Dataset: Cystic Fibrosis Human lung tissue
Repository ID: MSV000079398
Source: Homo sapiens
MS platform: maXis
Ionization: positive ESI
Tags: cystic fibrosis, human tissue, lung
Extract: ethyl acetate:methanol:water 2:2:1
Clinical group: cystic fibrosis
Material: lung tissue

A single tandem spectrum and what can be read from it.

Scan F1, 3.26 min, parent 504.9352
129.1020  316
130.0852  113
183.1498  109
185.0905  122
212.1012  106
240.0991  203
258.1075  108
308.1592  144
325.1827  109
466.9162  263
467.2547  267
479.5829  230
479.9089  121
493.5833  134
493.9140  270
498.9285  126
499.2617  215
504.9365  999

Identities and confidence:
F1 (504.9352): Unassigned.
